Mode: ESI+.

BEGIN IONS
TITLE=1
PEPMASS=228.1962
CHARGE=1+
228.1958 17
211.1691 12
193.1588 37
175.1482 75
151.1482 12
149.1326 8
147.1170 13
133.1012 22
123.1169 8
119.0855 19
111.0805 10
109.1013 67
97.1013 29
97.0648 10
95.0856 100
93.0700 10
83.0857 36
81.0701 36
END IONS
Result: The ion is C13H26NO2+. Class: Fatty Acyls. Estimated probability 1.00. RT 244 s.
Annotated peaks: 81.0701 = C6H9+; 83.0857 = C6H11+; 93.0700 = C7H9+; 95.0856 = C7H11+; 97.0648 = C6H9O+; 97.1013 = C7H13+; 109.1013 = C8H13+; 111.0805 = C7H11O+; 119.0855 = C9H11+; 123.1169 = C9H15+; 133.1012 = C10H13+ (C3H13NO2 lost); 147.1170 = C11H15+ (C2H11NO2 lost); 149.1326 = C11H17+ (C2H9NO2 lost); 151.1482 = C11H19+ (C2H7NO2 lost); 175.1482 = C13H19+ (2 H2O + NH3 lost); 193.1588 = C13H21O+ (H2O + NH3 lost); 211.1691 = C13H23O2+ (NH3 lost); 228.1958 = precursor

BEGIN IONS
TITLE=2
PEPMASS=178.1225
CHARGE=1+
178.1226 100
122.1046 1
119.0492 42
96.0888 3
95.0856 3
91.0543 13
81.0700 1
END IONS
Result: The ion is C11H16NO+. Estimated probability 1.00. RT 245 s.
Annotated peaks: 91.0543 = C7H7+ (C4H9NO lost); 95.0856 = C7H11+ (C4H5NO lost); 119.0492 = C8H7O+ (C3H9N lost); 178.1226 = precursor

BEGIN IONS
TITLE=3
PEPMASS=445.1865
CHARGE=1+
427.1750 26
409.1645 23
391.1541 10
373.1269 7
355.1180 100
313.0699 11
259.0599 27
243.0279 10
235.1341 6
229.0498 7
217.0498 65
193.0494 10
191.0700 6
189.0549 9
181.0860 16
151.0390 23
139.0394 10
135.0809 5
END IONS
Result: The ion is C24H29O8+. Estimated probability 0.99. RT 246 s.
Annotated peaks: 135.0809 = C9H11O+; 139.0394 = C7H7O3+; 151.0390 = C8H7O3+; 181.0860 = C10H13O3+; 189.0549 = C11H9O3+; 191.0700 = C11H11O3+; 193.0494 = C10H9O4+; 217.0498 = C12H9O4+; 229.0498 = C13H9O4+; 235.1341 = C14H19O3+; 243.0279 = C13H7O5+; 259.0599 = C14H11O5+; 313.0699 = C17H13O6+; 355.1180 = C20H19O6+ (C4H10O2 lost); 373.1269 = C20H21O7+ (C4H8O lost); 391.1541 = C24H23O5+ (3 H2O lost); 409.1645 = C24H25O6+ (2 H2O lost); 427.1750 = C24H27O7+ (H2O lost)

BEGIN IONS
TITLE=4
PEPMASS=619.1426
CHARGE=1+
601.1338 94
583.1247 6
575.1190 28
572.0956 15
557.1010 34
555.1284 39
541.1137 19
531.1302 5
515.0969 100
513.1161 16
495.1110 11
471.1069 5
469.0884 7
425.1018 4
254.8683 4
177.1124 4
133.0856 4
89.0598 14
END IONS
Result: C32H27O13+; most likely C32H26O13 as [M+H]+. No structure assigned. Estimated probability 0.97. RT 250 s.
Annotated peaks: 89.0598 = C4H9O2+; 425.1018 = C26H17O6+; 471.1069 = C27H19O8+; 513.1161 = C29H21O9+; 515.0969 = C28H19O10+; 531.1302 = C29H23O10+ (C3H4O3 lost); 541.1137 = C30H21O10+ (C2H6O3 lost); 555.1284 = C31H23O10+ (CH2O2 + H2O lost); 572.0956 = C30H20O12+•; 575.1190 = C30H23O12+ (C2H4O lost); 583.1247 = C32H23O11+ (2 H2O lost); 601.1338 = C32H25O12+ (H2O lost)

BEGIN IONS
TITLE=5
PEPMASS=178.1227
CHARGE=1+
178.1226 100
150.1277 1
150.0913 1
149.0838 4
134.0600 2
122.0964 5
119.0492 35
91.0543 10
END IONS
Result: C11H16NO+; most likely C11H15NO as [M+H]+. No structure assigned. Estimated probability 0.96. RT 251 s.
Annotated peaks: 91.0543 = C7H7+ (C4H9NO lost); 119.0492 = C8H7O+ (C3H9N lost); 122.0964 = C8H12N+ (C3H4O lost); 134.0600 = C8H8NO+ (C3H8 lost); 149.0838 = C9H11NO+•; 178.1226 = precursor

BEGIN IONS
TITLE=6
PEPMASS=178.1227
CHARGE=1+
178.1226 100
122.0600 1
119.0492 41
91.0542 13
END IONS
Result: The ion is C11H16NO+. Estimated probability 0.99. RT 256 s.
Annotated peaks: 91.0542 = C7H7+ (C4H9NO lost); 119.0492 = C8H7O+ (C3H9N lost); 178.1226 = precursor

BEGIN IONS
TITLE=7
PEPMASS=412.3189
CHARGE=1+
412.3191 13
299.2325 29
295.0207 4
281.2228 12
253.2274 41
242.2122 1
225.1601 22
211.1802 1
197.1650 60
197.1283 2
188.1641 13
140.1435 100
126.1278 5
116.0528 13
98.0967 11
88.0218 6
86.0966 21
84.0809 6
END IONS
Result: The ion is C22H42N3O4+. Class: Carboxylic acids and derivatives. Estimated probability 0.97. RT 258 s.
Annotated peaks: 84.0809 = C5H10N+; 86.0966 = C5H12N+; 98.0967 = C6H12N+; 126.1278 = C8H16N+; 140.1435 = C9H18N+; 188.1641 = C10H22NO2+; 197.1650 = C11H21N2O+; 225.1601 = C12H21N2O2+; 253.2274 = C15H29N2O+; 281.2228 = C16H29N2O2+; 299.2325 = C16H31N2O3+; 412.3191 = precursor

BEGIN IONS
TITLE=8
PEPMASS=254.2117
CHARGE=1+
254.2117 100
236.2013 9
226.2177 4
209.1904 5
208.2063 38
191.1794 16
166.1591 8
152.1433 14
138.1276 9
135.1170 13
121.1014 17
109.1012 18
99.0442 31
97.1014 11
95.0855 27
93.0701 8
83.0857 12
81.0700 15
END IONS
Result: The ion is C15H28NO2+. Estimated probability 0.99. RT 263 s.
Annotated peaks: 81.0700 = C6H9+; 83.0857 = C6H11+; 93.0701 = C7H9+; 95.0855 = C7H11+; 97.1014 = C7H13+; 99.0442 = C5H7O2+; 109.1012 = C8H13+; 121.1014 = C9H13+; 135.1170 = C10H15+; 138.1276 = C9H16N+; 152.1433 = C10H18N+; 166.1591 = C11H20N+ (C4H8O2 lost); 191.1794 = C14H23+ (CH5NO2 lost); 208.2063 = C14H26N+ (CH2O2 lost); 209.1904 = C14H25O+ (CH3NO lost); 226.2177 = C14H28NO+ (CO lost); 236.2013 = C15H26NO+ (H2O lost); 254.2117 = precursor

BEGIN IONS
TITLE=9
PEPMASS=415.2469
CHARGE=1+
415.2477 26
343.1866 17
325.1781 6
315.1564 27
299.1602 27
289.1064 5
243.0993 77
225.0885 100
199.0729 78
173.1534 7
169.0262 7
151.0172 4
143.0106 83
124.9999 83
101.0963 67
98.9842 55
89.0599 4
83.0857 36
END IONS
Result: Level 3: C18H39O8P | [M+H]+ | CCCCOCCOP(=O)(OCCOCCCC)OCCOCCC(C)O or isomer. RT 263 s.
Annotated peaks: 83.0857 = C6H11+; 89.0599 = C4H9O2+; 98.9842 = H4O4P+; 101.0963 = C6H13O+; 124.9999 = C2H6O4P+; 143.0106 = C2H8O5P+; 169.0262 = C4H10O5P+; 199.0729 = C6H16O5P+; 225.0885 = C8H18O5P+; 243.0993 = C8H20O6P+; 315.1564 = C12H28O7P+; 343.1866 = C14H32O7P+ (C4H8O lost); 415.2477 = precursor

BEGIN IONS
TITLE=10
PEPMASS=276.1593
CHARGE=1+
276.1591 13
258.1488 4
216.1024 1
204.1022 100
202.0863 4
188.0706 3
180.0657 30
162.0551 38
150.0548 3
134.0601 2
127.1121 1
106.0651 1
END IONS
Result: The ion is C16H22NO3+. Estimated probability 0.98. RT 267 s.
Annotated peaks: 162.0551 = C9H8NO2+; 180.0657 = C9H10NO3+ (C7H12 lost); 202.0863 = C12H12NO2+ (C4H10O lost); 204.1022 = C12H14NO2+ (C4H8O lost); 258.1488 = C16H20NO2+ (H2O lost); 276.1591 = precursor

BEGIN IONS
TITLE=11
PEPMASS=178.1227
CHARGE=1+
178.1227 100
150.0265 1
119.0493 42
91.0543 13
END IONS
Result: The ion is C11H16NO+. Estimated probability 0.99. RT 269 s.
Annotated peaks: 91.0543 = C7H7+ (C4H9NO lost); 119.0493 = C8H7O+ (C3H9N lost); 178.1227 = precursor

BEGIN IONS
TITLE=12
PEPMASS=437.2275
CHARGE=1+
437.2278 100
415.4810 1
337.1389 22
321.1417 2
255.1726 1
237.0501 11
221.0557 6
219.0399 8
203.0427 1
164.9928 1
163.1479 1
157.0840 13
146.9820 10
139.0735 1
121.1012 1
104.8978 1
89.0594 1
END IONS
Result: C18H39NaO8P+; most likely C18H39O8P as [M+Na]+. No structure assigned. Class: Organic phosphoric acids and derivatives. Estimated probability 0.97. RT 270 s.
Candidates for C18H39O8P [M+Na]+, with the chance of each: bis(2-butoxyethyl) 2-(4-hydroxybutoxy)ethyl phosphate, CCCCOCCOP(=O)(OCCOCCCC)OCCOCCCCO 36%; bis(2-butoxyethyl) 2-(3-hydroxybutoxy)ethyl phosphate, CCCCOCCOP(=O)(OCCOCCCC)OCCOCCC(C)O 25%; bis(2-butoxyethyl) 2-(2-hydroxybutoxy)ethyl phosphate, CCCCOCCOP(=O)(OCCOCCCC)OCCOCC(O)CC (in silico) 4%; not listed 35%
Annotated peaks: 146.9820 = C2H5NaO4P+; 157.0840 = C6H14NaO3+; 219.0399 = C6H13NaO5P+; 221.0557 = C6H15NaO5P+; 237.0501 = C6H15NaO6P+; 337.1389 = C12H27NaO7P+; 437.2278 = precursor

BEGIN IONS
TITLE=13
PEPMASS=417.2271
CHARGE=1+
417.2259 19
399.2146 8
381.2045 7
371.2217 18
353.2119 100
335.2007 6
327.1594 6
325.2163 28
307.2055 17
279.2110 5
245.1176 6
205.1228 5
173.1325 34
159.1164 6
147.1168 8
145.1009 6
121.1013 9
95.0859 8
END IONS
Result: The ion is C24H33O6+. Estimated probability 1.00. RT 271 s.
Annotated peaks: 95.0859 = C7H11+; 121.1013 = C9H13+; 145.1009 = C11H13+; 147.1168 = C11H15+; 159.1164 = C12H15+; 173.1325 = C13H17+; 205.1228 = C13H17O2+; 245.1176 = C15H17O3+; 279.2110 = C21H27+; 307.2055 = C22H27O+; 325.2163 = C22H29O2+ (C2H4O4 lost); 327.1594 = C20H23O4+ (C4H10O2 lost); 335.2007 = C23H27O2+ (CH6O4 lost); 353.2119 = C23H29O3+ (CH2O2 + H2O lost); 371.2217 = C23H31O4+ (CH2O2 lost); 381.2045 = C24H29O4+ (2 H2O lost); 417.2259 = precursor

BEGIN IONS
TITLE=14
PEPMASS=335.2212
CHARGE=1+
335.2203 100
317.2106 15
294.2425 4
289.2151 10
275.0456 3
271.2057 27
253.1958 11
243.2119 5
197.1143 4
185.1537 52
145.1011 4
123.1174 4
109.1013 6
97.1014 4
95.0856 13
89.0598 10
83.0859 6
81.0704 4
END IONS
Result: The ion is C20H31O4+. Estimated probability 0.99. RT 272 s.
Annotated peaks: 81.0704 = C6H9+; 83.0859 = C6H11+; 95.0856 = C7H11+; 97.1014 = C7H13+; 109.1013 = C8H13+; 123.1174 = C9H15+; 145.1011 = C11H13+; 185.1537 = C11H21O2+; 243.2119 = C18H27+ (C2H4O4 lost); 253.1958 = C19H25+ (CH6O4 lost); 271.2057 = C19H27O+ (CH2O2 + H2O lost); 289.2151 = C19H29O2+ (CH2O2 lost); 317.2106 = C20H29O3+ (H2O lost); 335.2203 = precursor

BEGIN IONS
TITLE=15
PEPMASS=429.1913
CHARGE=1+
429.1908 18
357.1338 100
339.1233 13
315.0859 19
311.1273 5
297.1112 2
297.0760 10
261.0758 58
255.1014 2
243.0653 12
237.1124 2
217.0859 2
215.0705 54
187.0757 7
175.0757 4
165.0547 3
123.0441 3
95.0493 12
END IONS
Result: Ion formula probably C24H29O7+. Estimated probability 0.65. RT 273 s.
Annotated peaks: 95.0493 = C6H7O+; 175.0757 = C11H11O2+; 187.0757 = C12H11O2+; 215.0705 = C13H11O3+; 243.0653 = C14H11O4+; 261.0758 = C14H13O5+; 297.0760 = C17H13O5+; 311.1273 = C19H19O4+; 315.0859 = C17H15O6+; 339.1233 = C20H19O5+ (C4H10O2 lost); 357.1338 = C20H21O6+ (C4H8O lost); 429.1908 = precursor

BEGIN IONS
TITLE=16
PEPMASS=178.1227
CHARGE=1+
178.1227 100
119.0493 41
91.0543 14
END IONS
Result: The ion is C11H16NO+. Estimated probability 1.00. RT 274 s.
Candidates for C11H16NO [M]+, with the chance of each: trimethyl(phenacyl)azanium, C[N+](C)(C)CC(=O)c1ccccc1 28%; (2-formylphenyl)methyl-trimethylazanium, C[N+](C)(C)Cc1ccccc1C=O 18%; [(E)-2-(4-hydroxyphenyl)ethenyl]-trimethylazanium, C[N+](C)(C)C=Cc1ccc(O)cc1 13%; trimethyl-(4-methylbenzoyl)azanium, Cc1ccc(C(=O)[N+](C)(C)C)cc1 5%; not listed 36%
Annotated peaks: 91.0543 = C7H7+ (C4H9NO lost); 119.0493 = C8H7O+ (C3H9N lost); 178.1227 = precursor

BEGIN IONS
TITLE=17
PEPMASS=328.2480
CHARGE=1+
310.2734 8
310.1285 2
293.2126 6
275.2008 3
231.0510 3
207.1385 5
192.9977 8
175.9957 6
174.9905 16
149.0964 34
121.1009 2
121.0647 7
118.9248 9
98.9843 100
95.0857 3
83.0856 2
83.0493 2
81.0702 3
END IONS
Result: Unknown. RT 276 s.

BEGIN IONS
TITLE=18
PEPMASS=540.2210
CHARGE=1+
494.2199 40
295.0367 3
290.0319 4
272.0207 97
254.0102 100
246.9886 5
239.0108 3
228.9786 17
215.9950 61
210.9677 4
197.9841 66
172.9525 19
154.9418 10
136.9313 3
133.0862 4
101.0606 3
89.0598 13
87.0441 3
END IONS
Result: Unknown. RT 277 s.

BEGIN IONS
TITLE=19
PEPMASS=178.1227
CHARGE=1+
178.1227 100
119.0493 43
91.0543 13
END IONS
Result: The ion is C11H16NO+. Estimated probability 1.00. RT 279 s.
Candidates for C11H16NO [M]+, with the chance of each: trimethyl(phenacyl)azanium, C[N+](C)(C)CC(=O)c1ccccc1 28%; (2-formylphenyl)methyl-trimethylazanium, C[N+](C)(C)Cc1ccccc1C=O 18%; [(E)-2-(4-hydroxyphenyl)ethenyl]-trimethylazanium, C[N+](C)(C)C=Cc1ccc(O)cc1 13%; trimethyl-(4-methylbenzoyl)azanium, Cc1ccc(C(=O)[N+](C)(C)C)cc1 5%; not listed 36%
Annotated peaks: 91.0543 = C7H7+ (C4H9NO lost); 119.0493 = C8H7O+ (C3H9N lost); 178.1227 = precursor

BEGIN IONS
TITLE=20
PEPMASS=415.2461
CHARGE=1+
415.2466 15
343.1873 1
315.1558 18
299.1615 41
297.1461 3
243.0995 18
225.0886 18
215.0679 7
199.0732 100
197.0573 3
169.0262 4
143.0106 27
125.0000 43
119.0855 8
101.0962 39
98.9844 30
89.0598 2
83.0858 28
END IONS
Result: C18H39O8P, [M+H]+: CCCCOCCOP(=O)(OCCOCCCC)OCCOCCC(C)O or an isomer (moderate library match). RT 282 s.
Annotated peaks: 83.0858 = C6H11+; 89.0598 = C4H9O2+; 98.9844 = H4O4P+; 101.0962 = C6H13O+; 125.0000 = C2H6O4P+; 143.0106 = C2H8O5P+; 169.0262 = C4H10O5P+; 197.0573 = C6H14O5P+; 199.0732 = C6H16O5P+; 215.0679 = C6H16O6P+; 225.0886 = C8H18O5P+; 243.0995 = C8H20O6P+; 297.1461 = C12H26O6P+; 299.1615 = C12H28O6P+; 315.1558 = C12H28O7P+; 343.1873 = C14H32O7P+ (C4H8O lost); 415.2466 = precursor

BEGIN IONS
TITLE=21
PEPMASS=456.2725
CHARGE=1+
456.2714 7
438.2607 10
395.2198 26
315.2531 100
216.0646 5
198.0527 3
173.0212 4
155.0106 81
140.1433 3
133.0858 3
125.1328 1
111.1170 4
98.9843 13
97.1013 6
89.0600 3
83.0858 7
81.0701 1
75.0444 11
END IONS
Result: C20H43NO8P+; most likely C20H42NO8P as [M+H]+. No structure assigned. Class: Glycerophospholipids. Estimated probability 0.99. RT 283 s.
Annotated peaks: 75.0444 = C3H7O2+; 83.0858 = C6H11+; 97.1013 = C7H13+; 98.9843 = H4O4P+; 155.0106 = C3H8O5P+; 173.0212 = C3H10O6P+; 315.2531 = C18H35O4+; 395.2198 = C18H36O7P+ (C2H7NO lost); 438.2607 = C20H41NO7P+ (H2O lost); 456.2714 = precursor

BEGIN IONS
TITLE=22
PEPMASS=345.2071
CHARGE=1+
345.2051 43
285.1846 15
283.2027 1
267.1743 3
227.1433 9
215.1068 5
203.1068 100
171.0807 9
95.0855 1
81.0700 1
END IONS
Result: C21H29O4+; most likely C21H28O4 as [M+H]+. No structure assigned. Class: Prenol lipids. Estimated probability 0.99. RT 285 s.
Candidates for C21H28O4 [M+H]+, with the chance of each: Methyl 15-hydroxy-7-oxodehydroabietate, COC(=O)C1(C)CCCC2(C)c3ccc(C(C)(C)O)cc3C(=O)CC12 38%; COC(=O)C1(C)CCCC2(C)c3cc(OC)c(C(C)=O)cc3CCC12 27%; COC(=O)C1(C)CCCC2(C)c3cc(O)c(C(C)C)cc3C(=O)CC12 5%; not listed 30%
Annotated peaks: 171.0807 = C12H11O+; 203.1068 = C13H15O2+; 215.1068 = C14H15O2+; 227.1433 = C16H19O+; 285.1846 = C19H25O2+ (C2H4O2 lost); 345.2051 = precursor

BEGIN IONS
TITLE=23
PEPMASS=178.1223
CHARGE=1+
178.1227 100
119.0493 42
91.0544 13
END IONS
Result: The ion is C11H16NO+. Estimated probability 1.00. RT 285 s.
Candidates for C11H16NO [M]+, with the chance of each: trimethyl(phenacyl)azanium, C[N+](C)(C)CC(=O)c1ccccc1 28%; (2-formylphenyl)methyl-trimethylazanium, C[N+](C)(C)Cc1ccccc1C=O 18%; [(E)-2-(4-hydroxyphenyl)ethenyl]-trimethylazanium, C[N+](C)(C)C=Cc1ccc(O)cc1 13%; trimethyl-(4-methylbenzoyl)azanium, Cc1ccc(C(=O)[N+](C)(C)C)cc1 5%; not listed 36%
Annotated peaks: 91.0544 = C7H7+ (C4H9NO lost); 119.0493 = C8H7O+ (C3H9N lost); 178.1227 = precursor

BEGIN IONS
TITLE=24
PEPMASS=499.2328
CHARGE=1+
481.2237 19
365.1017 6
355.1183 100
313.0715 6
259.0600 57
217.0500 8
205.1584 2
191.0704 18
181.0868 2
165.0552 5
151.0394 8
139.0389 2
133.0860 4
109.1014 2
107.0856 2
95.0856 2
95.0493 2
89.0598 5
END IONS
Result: Formula only (level 4): ion C28H35O8+; adduct uncertain. RT 287 s.
Annotated peaks: 151.0394 = C8H7O3+; 165.0552 = C9H9O3+; 191.0704 = C11H11O3+; 217.0500 = C12H9O4+; 259.0600 = C14H11O5+; 313.0715 = C17H13O6+; 355.1183 = C20H19O6+; 481.2237 = C28H33O7+ (H2O lost)

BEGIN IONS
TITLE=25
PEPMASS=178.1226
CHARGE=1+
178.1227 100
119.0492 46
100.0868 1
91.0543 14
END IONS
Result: The ion is C11H16NO+. Estimated probability 0.99. RT 292 s.
Annotated peaks: 91.0543 = C7H7+ (C4H9NO lost); 119.0492 = C8H7O+ (C3H9N lost); 178.1227 = precursor

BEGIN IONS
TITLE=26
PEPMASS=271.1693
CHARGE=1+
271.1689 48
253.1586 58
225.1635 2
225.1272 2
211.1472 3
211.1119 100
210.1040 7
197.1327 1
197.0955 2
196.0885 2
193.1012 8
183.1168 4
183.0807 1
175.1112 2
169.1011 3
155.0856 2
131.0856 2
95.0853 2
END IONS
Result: The ion is C18H23O2+. Estimated probability 1.00. RT 293 s.
Annotated peaks: 183.1168 = C14H15+ (C4H8O2 lost); 193.1012 = C15H13+ (C3H10O2 lost); 211.1119 = C15H15O+ (C3H8O lost); 253.1586 = C18H21O+ (H2O lost); 271.1689 = precursor

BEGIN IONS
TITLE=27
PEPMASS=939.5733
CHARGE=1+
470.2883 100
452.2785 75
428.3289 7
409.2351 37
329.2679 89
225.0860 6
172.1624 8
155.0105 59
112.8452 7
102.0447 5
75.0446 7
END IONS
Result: The ion is C42H89N2O16P2+. Class: Glycerophospholipids. Estimated probability 0.94. RT 294 s.
Annotated peaks: 75.0446 = C3H7O2+; 155.0105 = C3H8O5P+; 225.0860 = C10H13N2O4+; 329.2679 = C19H37O4+; 428.3289 = C24H47NO3P+

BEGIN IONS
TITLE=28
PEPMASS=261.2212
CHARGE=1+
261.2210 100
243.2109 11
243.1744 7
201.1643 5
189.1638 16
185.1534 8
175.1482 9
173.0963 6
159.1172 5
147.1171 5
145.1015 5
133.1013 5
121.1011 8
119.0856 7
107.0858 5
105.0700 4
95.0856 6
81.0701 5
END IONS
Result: The ion is C18H29O+. Estimated probability 1.00. RT 296 s.
Annotated peaks: 81.0701 = C6H9+; 95.0856 = C7H11+; 105.0700 = C8H9+; 107.0858 = C8H11+; 119.0856 = C9H11+; 121.1011 = C9H13+; 133.1013 = C10H13+; 145.1015 = C11H13+; 147.1171 = C11H15+; 159.1172 = C12H15+; 175.1482 = C13H19+ (C5H10O lost); 189.1638 = C14H21+ (C4H8O lost); 201.1643 = C15H21+ (C3H8O lost); 243.2109 = C18H27+ (H2O lost); 261.2210 = precursor

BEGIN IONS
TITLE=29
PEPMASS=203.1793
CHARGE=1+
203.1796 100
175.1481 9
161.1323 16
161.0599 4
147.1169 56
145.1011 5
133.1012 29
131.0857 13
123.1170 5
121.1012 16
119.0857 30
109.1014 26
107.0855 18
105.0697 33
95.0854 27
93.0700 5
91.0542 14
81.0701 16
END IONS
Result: The ion is C15H23+. Estimated probability 1.00. RT 296 s.
Annotated peaks: 81.0701 = C6H9+; 91.0542 = C7H7+; 93.0700 = C7H9+; 95.0854 = C7H11+; 105.0697 = C8H9+ (C7H14 lost); 107.0855 = C8H11+ (C7H12 lost); 109.1014 = C8H13+ (C7H10 lost); 119.0857 = C9H11+ (C6H12 lost); 121.1012 = C9H13+ (C6H10 lost); 123.1170 = C9H15+ (C6H8 lost); 131.0857 = C10H11+ (C5H12 lost); 133.1012 = C10H13+ (C5H10 lost); 145.1011 = C11H13+ (C4H10 lost); 147.1169 = C11H15+ (C4H8 lost); 161.1323 = C12H17+ (C3H6 lost); 175.1481 = C13H19+ (C2H4 lost); 203.1796 = precursor

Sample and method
Organism or sample type: Amycolatopsis
MS platform: Q-Exactive
Study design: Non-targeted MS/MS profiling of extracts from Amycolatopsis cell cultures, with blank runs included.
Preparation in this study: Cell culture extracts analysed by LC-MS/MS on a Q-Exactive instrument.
Method: Q-Exactive LC-MS/MS
Material: cell culture extract
Dataset: Amycolatopsis Extracts
